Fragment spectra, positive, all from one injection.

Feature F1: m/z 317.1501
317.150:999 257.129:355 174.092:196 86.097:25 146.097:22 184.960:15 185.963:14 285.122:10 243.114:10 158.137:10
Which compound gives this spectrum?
Ion formula C17H21N2O4+; adduct and structure open. Observed at 4.1 min.
Peaks:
m/z 86.097 C5H12N+
m/z 146.097 C10H12N+
m/z 174.092 C11H12NO+
m/z 257.129 C15H17N2O2+ loss of C2H4O2
m/z 317.150 precursor

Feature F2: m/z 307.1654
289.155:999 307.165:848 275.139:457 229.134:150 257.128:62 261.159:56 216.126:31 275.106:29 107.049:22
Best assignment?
Ion C16H23N2O4+, likely [M+H]+ of C16H22N2O4; structure open. Observed at 4.1 min.
Peaks:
m/z 229.134 C14H17N2O+ loss of C2H6O3
m/z 257.128 C15H17N2O2+ loss of CH6O2
m/z 261.159 C15H21N2O2+ loss of CH2O2
m/z 275.139 C15H19N2O3+ loss of CH4O
m/z 289.155 C16H21N2O3+ loss of H2O
m/z 307.165 precursor

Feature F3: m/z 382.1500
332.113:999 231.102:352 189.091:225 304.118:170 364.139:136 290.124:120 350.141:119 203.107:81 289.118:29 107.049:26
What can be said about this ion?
Ion formula C18H24NO8+; adduct and structure open. Observed at 4.2 min.
Peaks:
m/z 189.091 C12H13O2+
m/z 203.107 C13H15O2+
m/z 231.102 C14H15O3+
m/z 290.124 C12H20NO7+ loss of C6H4O
m/z 304.118 C16H18NO5+ loss of C2H6O3
m/z 332.113 C17H18NO6+ loss of CH6O2
m/z 364.139 C18H22NO7+ loss of H2O

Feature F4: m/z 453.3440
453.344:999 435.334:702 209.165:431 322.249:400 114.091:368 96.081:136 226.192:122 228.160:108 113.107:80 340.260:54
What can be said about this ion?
Ion formula C24H45N4O4+; adduct and structure open. Likely class: Lactams. Observed at 4.4 min.
Peaks:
m/z 96.081 C6H10N+
m/z 113.107 C6H13N2+
m/z 114.091 C6H12NO+
m/z 209.165 C12H21N2O+
m/z 226.192 C12H24N3O+
m/z 228.160 C12H22NO3+
m/z 322.249 C18H32N3O2+
m/z 340.260 C18H34N3O3+
m/z 435.334 C24H43N4O3+ loss of H2O
m/z 453.344 precursor

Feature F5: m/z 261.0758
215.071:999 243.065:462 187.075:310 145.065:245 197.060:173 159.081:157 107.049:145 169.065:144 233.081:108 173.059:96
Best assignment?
Ion formula C14H13O5+; adduct and structure open. Observed at 4.4 min.
Peaks:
m/z 107.049 C7H7O+
m/z 145.065 C10H9O+
m/z 159.081 C11H11O+
m/z 169.065 C12H9O+ loss of C2H4O4
m/z 187.075 C12H11O2+ loss of C2H2O3
m/z 197.060 C13H9O2+ loss of CH2O2 + H2O
m/z 215.071 C13H11O3+ loss of CH2O2
m/z 233.081 C13H13O4+ loss of CO
m/z 243.065 C14H11O4+ loss of H2O

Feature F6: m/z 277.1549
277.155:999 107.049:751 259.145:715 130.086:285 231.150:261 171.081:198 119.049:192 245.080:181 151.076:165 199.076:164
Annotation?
Ion formula C15H21N2O3+; adduct and structure open. Observed at 4.5 min.
Peaks:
m/z 107.049 C7H7O+
m/z 119.049 C8H7O+
m/z 130.086 C6H12NO2+
m/z 151.076 C9H11O2+
m/z 171.081 C12H11O+
m/z 199.076 C13H11O2+ loss of C2H10N2O
m/z 231.150 C14H19N2O+ loss of CH2O2
m/z 259.145 C15H19N2O2+ loss of H2O
m/z 277.155 precursor

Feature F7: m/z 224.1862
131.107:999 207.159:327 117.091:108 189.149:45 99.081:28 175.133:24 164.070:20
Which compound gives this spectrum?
Ion C10H26NO4+, likely [M+NH4]+ of C10H22O4; structure open. Likely class: Organooxygen compounds. Observed at 4.5 min.
Structure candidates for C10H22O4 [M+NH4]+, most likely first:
COCC(C)OCC(C)OCC(C)O (0.08)
3-[3-(3-methoxypropoxy)propoxy]propan-1-ol, COCCCOCCCOCCCO (0.07)
1-[1-(2-methoxypropoxy)propan-2-yloxy]propan-2-ol, COC(C)COCC(C)OCC(C)O (0.07)
1-[2-(2-methoxypropoxy)propoxy]propan-2-ol, COC(C)COC(C)COCC(C)O (0.03)
none of these (0.75)
Peaks:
m/z 117.091 C6H13O2+
m/z 131.107 C7H15O2+ loss of C3H11NO2
m/z 189.149 C10H21O3+ loss of H2O + NH3
m/z 207.159 C10H23O4+ loss of NH3

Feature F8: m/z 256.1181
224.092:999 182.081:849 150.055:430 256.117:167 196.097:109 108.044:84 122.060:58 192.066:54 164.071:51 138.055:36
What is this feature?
Ion formula C12H18NO5+; adduct and structure open. Observed at 4.6 min.
Peaks:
m/z 108.044 C6H6NO+
m/z 122.060 C7H8NO+
m/z 150.055 C8H8NO2+
m/z 164.071 C9H10NO2+ loss of C3H8O3
m/z 182.081 C9H12NO3+ loss of C3H6O2
m/z 192.066 C10H10NO3+ loss of C2H8O2
m/z 196.097 C10H14NO3+ loss of C2H4O2
m/z 224.092 C11H14NO4+ loss of CH4O
m/z 256.117 precursor

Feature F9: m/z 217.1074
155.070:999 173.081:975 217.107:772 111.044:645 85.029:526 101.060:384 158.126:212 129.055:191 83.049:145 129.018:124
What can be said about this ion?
Tentative composition C10H17O5+. Observed at 4.6 min.
Peaks:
m/z 83.049 C5H7O+
m/z 85.029 C4H5O2+
m/z 101.060 C5H9O2+
m/z 111.044 C6H7O2+
m/z 129.018 C5H5O4+ loss of C5H12O
m/z 129.055 C6H9O3+ loss of C4H8O2
m/z 155.070 C8H11O3+ loss of C2H6O2
m/z 173.081 C8H13O4+ loss of C2H4O
m/z 217.107 precursor

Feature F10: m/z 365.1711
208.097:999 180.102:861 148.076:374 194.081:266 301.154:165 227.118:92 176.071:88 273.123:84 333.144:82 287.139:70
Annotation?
Ion formula C18H25N2O6+; adduct and structure open. Observed at 4.7 min.
Peaks:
m/z 148.076 C9H10NO+
m/z 176.071 C10H10NO2+
m/z 180.102 C10H14NO2+
m/z 194.081 C10H12NO3+
m/z 208.097 C11H14NO3+
m/z 227.118 C14H15N2O+
m/z 273.123 C15H17N2O3+ loss of C3H8O3
m/z 287.139 C16H19N2O3+ loss of C2H6O3
m/z 301.154 C17H21N2O3+ loss of CH2O2 + H2O
m/z 333.144 C17H21N2O5+ loss of CH4O

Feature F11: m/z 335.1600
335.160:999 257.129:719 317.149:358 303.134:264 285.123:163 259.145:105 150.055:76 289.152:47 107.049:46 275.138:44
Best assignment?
Ion C17H23N2O5+, likely [M+H]+ of C17H22N2O5; structure open. Observed at 4.8 min.
Peaks:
m/z 107.049 C7H7O+
m/z 150.055 C8H8NO2+
m/z 257.129 C15H17N2O2+ loss of C2H6O3
m/z 259.145 C15H19N2O2+ loss of C2H4O3
m/z 275.138 C15H19N2O3+ loss of C2H4O2
m/z 285.123 C16H17N2O3+ loss of CH6O2
m/z 303.134 C16H19N2O4+ loss of CH4O
m/z 317.149 C17H21N2O4+ loss of H2O
m/z 335.160 precursor

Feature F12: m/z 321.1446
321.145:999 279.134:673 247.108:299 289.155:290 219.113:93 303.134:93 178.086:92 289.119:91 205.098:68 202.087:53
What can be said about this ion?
Ion C16H21N2O5+, likely [M+H]+ of C16H20N2O5; structure open. Observed at 4.9 min.
Peaks:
m/z 178.086 C10H12NO2+
m/z 202.087 C12H12NO2+
m/z 205.098 C11H13N2O2+
m/z 219.113 C12H15N2O2+
m/z 247.108 C13H15N2O3+ loss of C3H6O2
m/z 279.134 C14H19N2O4+ loss of C2H2O
m/z 289.119 C15H17N2O4+ loss of CH4O
m/z 303.134 C16H19N2O4+ loss of H2O
m/z 321.145 precursor

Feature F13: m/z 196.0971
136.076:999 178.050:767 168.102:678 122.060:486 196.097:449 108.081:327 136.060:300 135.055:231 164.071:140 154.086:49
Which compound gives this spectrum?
Ion formula C10H14NO3+; adduct and structure open. Observed at 4.9 min.
Peaks:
m/z 108.081 C7H10N+ loss of C3H4O3
m/z 122.060 C7H8NO+ loss of C3H6O2
m/z 136.076 C8H10NO+ loss of C2H4O2
m/z 154.086 C8H12NO2+ loss of C2H2O
m/z 164.071 C9H10NO2+ loss of CH4O
m/z 168.102 C9H14NO2+ loss of CO
m/z 196.097 precursor

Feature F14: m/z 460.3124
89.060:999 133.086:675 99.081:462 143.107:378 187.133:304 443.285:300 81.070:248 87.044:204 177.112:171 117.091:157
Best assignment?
Ion C20H46NO10+, likely [M+NH4]+ of C20H42O10; structure open. Likely class: Organooxygen compounds. Observed at 4.9 min.
Peaks:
m/z 81.070 C6H9+
m/z 87.044 C4H7O2+
m/z 89.060 C4H9O2+
m/z 99.081 C6H11O+
m/z 117.091 C6H13O2+
m/z 133.086 C6H13O3+
m/z 143.107 C8H15O2+
m/z 177.112 C8H17O4+
m/z 187.133 C10H19O3+
m/z 443.285 C20H43O10+ loss of NH3

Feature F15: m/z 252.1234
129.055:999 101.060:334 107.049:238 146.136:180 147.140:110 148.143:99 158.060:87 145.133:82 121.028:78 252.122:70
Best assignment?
Ion formula C13H18NO4+; adduct and structure open. Observed at 5.1 min.
Peaks:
m/z 101.060 C5H9O2+
m/z 107.049 C7H7O+
m/z 121.028 C7H5O2+
m/z 129.055 C6H9O3+
m/z 158.060 C10H8NO+ loss of C3H10O3
m/z 252.122 precursor

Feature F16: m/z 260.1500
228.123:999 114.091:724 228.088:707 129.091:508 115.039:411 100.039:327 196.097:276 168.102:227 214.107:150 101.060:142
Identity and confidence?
Ion C12H22NO5+, likely [M+H]+ of C12H21NO5; structure open. Likely class: Fatty Acyls. Observed at 5.1 min.
Peaks:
m/z 100.039 C4H6NO2+
m/z 101.060 C5H9O2+
m/z 114.091 C6H12NO+
m/z 115.039 C5H7O3+
m/z 129.091 C7H13O2+
m/z 168.102 C9H14NO2+ loss of C3H8O3
m/z 196.097 C10H14NO3+ loss of C2H8O2
m/z 214.107 C10H16NO4+ loss of C2H6O
m/z 228.123 C11H18NO4+ loss of CH4O

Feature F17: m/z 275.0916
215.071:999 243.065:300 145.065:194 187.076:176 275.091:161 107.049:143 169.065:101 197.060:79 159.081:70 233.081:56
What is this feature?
Level 3: related to the [M]+ ion of Pelargonidin, Oc1ccc(-c2[o+]c3cc(O)cc(O)c3cc2O)cc1, with +H4 (+4.0313 Da). Ion formula C15H15O5+. Treat the relationship as a lead only. Observed at 5.2 min.
Peaks:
m/z 145.065 C10H9O+
m/z 169.065 C12H9O+
m/z 187.076 C12H11O2+ loss of C3H4O3
m/z 197.060 C13H9O2+ loss of C2H6O3
m/z 215.071 C13H11O3+ loss of C2H4O2
m/z 233.081 C13H13O4+ loss of C2H2O
m/z 243.065 C14H11O4+ loss of CH4O
m/z 275.091 precursor

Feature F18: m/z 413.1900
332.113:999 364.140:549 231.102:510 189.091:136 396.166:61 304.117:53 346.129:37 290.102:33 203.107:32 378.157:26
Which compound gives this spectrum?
Ion C19H29N2O8+, likely [M+NH4]+ of C19H25NO8; structure open. Observed at 5.2 min.
Peaks:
m/z 189.091 C12H13O2+
m/z 231.102 C14H15O3+
m/z 304.117 C16H18NO5+
m/z 332.113 C17H18NO6+ loss of C2H11NO2
m/z 364.140 C18H22NO7+ loss of CH7NO
m/z 396.166 C19H26NO8+ loss of NH3

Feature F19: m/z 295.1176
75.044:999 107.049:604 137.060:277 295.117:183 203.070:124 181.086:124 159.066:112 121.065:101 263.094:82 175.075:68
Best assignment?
Ion C15H19O6+, likely [M+H]+ of C15H18O6; structure open. Observed at 5.2 min.
Peaks:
m/z 75.044 C3H7O2+
m/z 107.049 C7H7O+
m/z 121.065 C8H9O+
m/z 137.060 C8H9O2+
m/z 159.066 C7H11O4+
m/z 175.075 C11H11O2+
m/z 181.086 C10H13O3+
m/z 203.070 C12H11O3+ loss of C3H8O3
m/z 295.117 precursor

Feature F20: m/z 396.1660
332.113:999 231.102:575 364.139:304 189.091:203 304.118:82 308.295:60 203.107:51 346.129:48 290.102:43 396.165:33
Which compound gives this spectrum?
Ion formula C19H26NO8+; adduct and structure open. Observed at 5.2 min.
Peaks:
m/z 189.091 C12H13O2+
m/z 203.107 C13H15O2+
m/z 231.102 C14H15O3+
m/z 290.102 C15H16NO5+
m/z 304.118 C16H18NO5+ loss of C3H8O3
m/z 332.113 C17H18NO6+ loss of C2H8O2
m/z 346.129 C18H20NO6+ loss of CH6O2
m/z 364.139 C18H22NO7+ loss of CH4O
m/z 396.165 precursor

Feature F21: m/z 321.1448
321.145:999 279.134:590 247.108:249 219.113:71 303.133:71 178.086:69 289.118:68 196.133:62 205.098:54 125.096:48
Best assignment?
Ion C16H21N2O5+, likely [M+H]+ of C16H20N2O5; structure open. Observed at 5.3 min.
Peaks:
m/z 125.096 C8H13O+
m/z 178.086 C10H12NO2+
m/z 196.133 C11H18NO2+
m/z 205.098 C11H13N2O2+
m/z 219.113 C12H15N2O2+
m/z 247.108 C13H15N2O3+ loss of C3H6O2
m/z 279.134 C14H19N2O4+ loss of C2H2O
m/z 289.118 C15H17N2O4+ loss of CH4O
m/z 303.133 C16H19N2O4+ loss of H2O
m/z 321.145 precursor

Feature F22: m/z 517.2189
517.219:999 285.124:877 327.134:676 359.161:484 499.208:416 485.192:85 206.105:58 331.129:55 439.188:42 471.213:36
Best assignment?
Formula only (level 4): C26H32N2O9, [M+H]+. Observed at 5.3 min.
Peaks:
m/z 285.124 C16H17N2O3+
m/z 327.134 C18H19N2O4+
m/z 331.129 C17H19N2O5+
m/z 359.161 C19H23N2O5+
m/z 439.188 C24H27N2O6+ loss of C2H6O3
m/z 471.213 C25H31N2O7+ loss of CH2O2
m/z 485.192 C25H29N2O8+ loss of CH4O
m/z 499.208 C26H31N2O8+ loss of H2O
m/z 517.219 precursor

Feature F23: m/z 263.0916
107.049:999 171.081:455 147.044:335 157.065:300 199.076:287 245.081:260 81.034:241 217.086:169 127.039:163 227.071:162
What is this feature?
Ion formula C14H15O5+; adduct and structure open. Observed at 5.4 min.
Peaks:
m/z 81.034 C5H5O+
m/z 107.049 C7H7O+
m/z 127.039 C6H7O3+
m/z 147.044 C9H7O2+
m/z 157.065 C11H9O+
m/z 171.081 C12H11O+ loss of C2H4O4
m/z 199.076 C13H11O2+ loss of CH2O2 + H2O
m/z 217.086 C13H13O3+ loss of CH2O2
m/z 227.071 C14H11O3+ loss of 2 H2O
m/z 245.081 C14H13O4+ loss of H2O

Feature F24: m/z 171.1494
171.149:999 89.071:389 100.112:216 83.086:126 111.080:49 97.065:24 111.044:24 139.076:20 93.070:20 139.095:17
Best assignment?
Ion C9H19N2O+, likely [M+H]+ of C9H18N2O; structure open. Observed at 5.4 min.
Peaks:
m/z 83.086 C6H11+ loss of C3H8N2O
m/z 89.071 C3H9N2O+ loss of C6H10
m/z 93.070 C7H9+ loss of C2H10N2O
m/z 97.065 C6H9O+ loss of C3H10N2
m/z 100.112 C6H14N+ loss of C3H5NO
m/z 111.080 C7H11O+ loss of C2H8N2
m/z 171.149 precursor

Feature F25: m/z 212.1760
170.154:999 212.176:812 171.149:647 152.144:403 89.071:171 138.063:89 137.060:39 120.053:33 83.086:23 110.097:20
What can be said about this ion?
Ion formula C11H22N3O+; adduct and structure open. Observed at 5.5 min.
Peaks:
m/z 89.071 C3H9N2O+
m/z 152.144 C10H18N+ loss of CH4N2O
m/z 170.154 C10H20NO+ loss of CH2N2
m/z 171.149 C9H19N2O+ loss of C2H3N
m/z 212.176 precursor

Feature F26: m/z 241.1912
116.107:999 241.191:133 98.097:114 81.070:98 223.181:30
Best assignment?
Ion formula C13H25N2O2+; adduct and structure open. Likely class: Organooxygen compounds. Observed at 5.5 min.
Peaks:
m/z 81.070 C6H9+
m/z 98.097 C6H12N+
m/z 116.107 C6H14NO+
m/z 241.191 precursor

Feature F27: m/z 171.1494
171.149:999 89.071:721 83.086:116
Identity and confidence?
Ion C9H19N2O+, likely [M+H]+ of C9H18N2O; structure open. Observed at 5.6 min.
Peaks:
m/z 83.086 C6H11+ loss of C3H8N2O
m/z 89.071 C3H9N2O+ loss of C6H10
m/z 171.149 precursor

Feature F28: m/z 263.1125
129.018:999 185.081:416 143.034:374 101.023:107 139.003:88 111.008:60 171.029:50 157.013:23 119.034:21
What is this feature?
Ion C11H19O7+, likely [M+H]+ of C11H18O7; structure open. Likely class: Carboxylic acids and derivatives. Observed at 5.7 min.
Structure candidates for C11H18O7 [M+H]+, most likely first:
CCCCOC(=O)CC(O)(CC(=O)OC)C(=O)O (in silico) (0.05)
CCCCOC(=O)CC(O)(CC(=O)O)C(=O)OC (in silico) (0.04)
CCCOC(=O)CC(O)(CC(=O)OC)C(=O)OC (0.03)
none of these (0.88)
Peaks:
m/z 101.023 C4H5O3+
m/z 111.008 C5H3O3+
m/z 129.018 C5H5O4+
m/z 143.034 C6H7O4+
m/z 185.081 C9H13O4+ loss of C2H6O3

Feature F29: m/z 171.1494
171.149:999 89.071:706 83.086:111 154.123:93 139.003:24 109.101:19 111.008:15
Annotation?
Ion C9H19N2O+, likely [M+H]+ of C9H18N2O; structure open. Observed at 5.7 min.
Structure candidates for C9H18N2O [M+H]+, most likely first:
2-amino-N-cyclohexylpropanamide, CC(N)C(=O)NC1CCCCC1 (0.07)
3-amino-N-cyclohexylpropanamide, NCCC(=O)NC1CCCCC1 (0.05)
3-(cyclohexylamino)propanamide, NC(=O)CCNC1CCCCC1 (0.04)
none of these (0.84)
Peaks:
m/z 83.086 C6H11+ loss of C3H8N2O
m/z 89.071 C3H9N2O+ loss of C6H10
m/z 154.123 C9H16NO+ loss of NH3
m/z 171.149 precursor

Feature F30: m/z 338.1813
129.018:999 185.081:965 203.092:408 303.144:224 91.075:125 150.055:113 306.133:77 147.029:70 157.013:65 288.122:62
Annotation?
Ion C14H28NO8+, likely [M+NH4]+ of C14H24O8; structure open. Likely class: Carboxylic acids and derivatives. Observed at 5.8 min.
Peaks:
m/z 91.075 C4H11O2+
m/z 129.018 C5H5O4+
m/z 147.029 C5H7O5+
m/z 150.055 C8H8NO2+
m/z 157.013 C6H5O5+
m/z 185.081 C9H13O4+
m/z 203.092 C9H15O5+
m/z 303.144 C14H23O7+ loss of H2O + NH3

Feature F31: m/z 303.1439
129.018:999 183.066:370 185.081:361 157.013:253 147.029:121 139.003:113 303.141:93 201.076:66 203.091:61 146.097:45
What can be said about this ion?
Ion formula C14H23O7+; adduct and structure open. Likely class: Carboxylic acids and derivatives. Observed at 5.9 min.
Peaks:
m/z 129.018 C5H5O4+
m/z 147.029 C5H7O5+
m/z 157.013 C6H5O5+
m/z 183.066 C9H11O4+
m/z 185.081 C9H13O4+
m/z 201.076 C9H13O5+
m/z 203.091 C9H15O5+
m/z 303.141 precursor

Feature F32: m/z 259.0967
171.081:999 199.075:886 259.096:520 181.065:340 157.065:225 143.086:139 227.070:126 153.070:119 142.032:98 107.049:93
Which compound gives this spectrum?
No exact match. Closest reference: Plumericin, CC=C1C(=O)OC23C=CC4C(C(=O)OC)=COC(OC12)C43 ([M+H-H2O]+ 273.0757), shifted by -13.9793 (+H2 -O). Ion formula C15H15O4+. The formula is firmer than the structure. Observed at 6.0 min.
Peaks:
m/z 143.086 C11H11+
m/z 157.065 C11H9O+
m/z 171.081 C12H11O+ loss of C3H4O3
m/z 181.065 C13H9O+ loss of C2H6O3
m/z 199.075 C13H11O2+ loss of C2H4O2
m/z 227.070 C14H11O3+ loss of CH4O
m/z 259.096 precursor

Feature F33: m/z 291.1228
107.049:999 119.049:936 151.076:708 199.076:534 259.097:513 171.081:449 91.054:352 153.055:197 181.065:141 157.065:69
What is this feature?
Ion C16H19O5+, likely [M+H]+ of C16H18O5; structure open. Observed at 6.0 min.
Peaks:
m/z 91.054 C7H7+
m/z 107.049 C7H7O+
m/z 119.049 C8H7O+
m/z 151.076 C9H11O2+
m/z 153.055 C8H9O3+
m/z 157.065 C11H9O+
m/z 171.081 C12H11O+
m/z 181.065 C13H9O+
m/z 199.076 C13H11O2+ loss of C3H8O3
m/z 259.097 C15H15O4+ loss of CH4O

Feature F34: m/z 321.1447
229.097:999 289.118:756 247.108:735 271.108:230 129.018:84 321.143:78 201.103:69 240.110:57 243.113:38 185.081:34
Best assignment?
Ion C16H21N2O5+, likely [M+H]+ of C16H20N2O5; structure open. Observed at 6.0 min.
Peaks:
m/z 129.018 C5H5O4+
m/z 201.103 C12H13N2O+
m/z 229.097 C13H13N2O2+ loss of C3H8O3
m/z 247.108 C13H15N2O3+ loss of C3H6O2
m/z 271.108 C15H15N2O3+ loss of CH6O2
m/z 289.118 C15H17N2O4+ loss of CH4O
m/z 321.143 precursor

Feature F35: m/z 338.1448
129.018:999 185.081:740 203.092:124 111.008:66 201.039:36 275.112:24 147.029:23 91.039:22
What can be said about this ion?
Ion C13H24NO9+, likely [M+NH4]+ of C13H20O9; structure open. Observed at 6.2 min.
Structure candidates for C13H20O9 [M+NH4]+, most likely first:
CCCCOC(=O)CC(O)(CC(=O)OC(C)C(=O)O)C(=O)O (in silico) (0.10)
CCOC(=O)CC(O)(CC(=O)OCC(=O)OC)C(=O)OCC (0.04)
none of these (0.86)
Peaks:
m/z 111.008 C5H3O3+
m/z 129.018 C5H5O4+
m/z 185.081 C9H13O4+
m/z 203.092 C9H15O5+

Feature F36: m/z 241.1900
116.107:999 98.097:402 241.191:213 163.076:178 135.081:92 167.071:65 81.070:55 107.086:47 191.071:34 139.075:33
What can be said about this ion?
Ion C13H25N2O2+, likely [M+H]+ of C13H24N2O2; structure open. Observed at 6.2 min.
Peaks:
m/z 81.070 C6H9+
m/z 98.097 C6H12N+
m/z 107.086 C8H11+
m/z 116.107 C6H14NO+
m/z 241.191 precursor

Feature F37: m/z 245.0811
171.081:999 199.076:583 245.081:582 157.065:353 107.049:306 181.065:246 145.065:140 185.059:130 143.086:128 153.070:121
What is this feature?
Ion formula C14H13O4+; adduct and structure open. Observed at 6.2 min.
Peaks:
m/z 107.049 C7H7O+
m/z 143.086 C11H11+
m/z 145.065 C10H9O+
m/z 153.070 C12H9+ loss of C2H4O4
m/z 157.065 C11H9O+ loss of C3H4O3
m/z 171.081 C12H11O+ loss of C2H2O3
m/z 181.065 C13H9O+ loss of CH2O2 + H2O
m/z 185.059 C12H9O2+ loss of C2H4O2
m/z 199.076 C13H11O2+ loss of CH2O2
m/z 245.081 precursor

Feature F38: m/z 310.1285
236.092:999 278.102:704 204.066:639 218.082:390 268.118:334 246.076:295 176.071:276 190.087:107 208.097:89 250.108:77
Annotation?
Ion C15H20NO6+, likely [M+H]+ of C15H19NO6; structure open. Observed at 6.3 min.
Peaks:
m/z 176.071 C10H10NO2+
m/z 190.087 C11H12NO2+
m/z 204.066 C11H10NO3+
m/z 208.097 C11H14NO3+
m/z 218.082 C12H12NO3+ loss of C3H8O3
m/z 236.092 C12H14NO4+ loss of C3H6O2
m/z 246.076 C13H12NO4+ loss of C2H8O2
m/z 250.108 C13H16NO4+ loss of C2H4O2
m/z 268.118 C13H18NO5+ loss of C2H2O
m/z 278.102 C14H16NO5+ loss of CH4O

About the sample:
Source given for the study: environmental samples
Acquired on: Q Exactive
Sample: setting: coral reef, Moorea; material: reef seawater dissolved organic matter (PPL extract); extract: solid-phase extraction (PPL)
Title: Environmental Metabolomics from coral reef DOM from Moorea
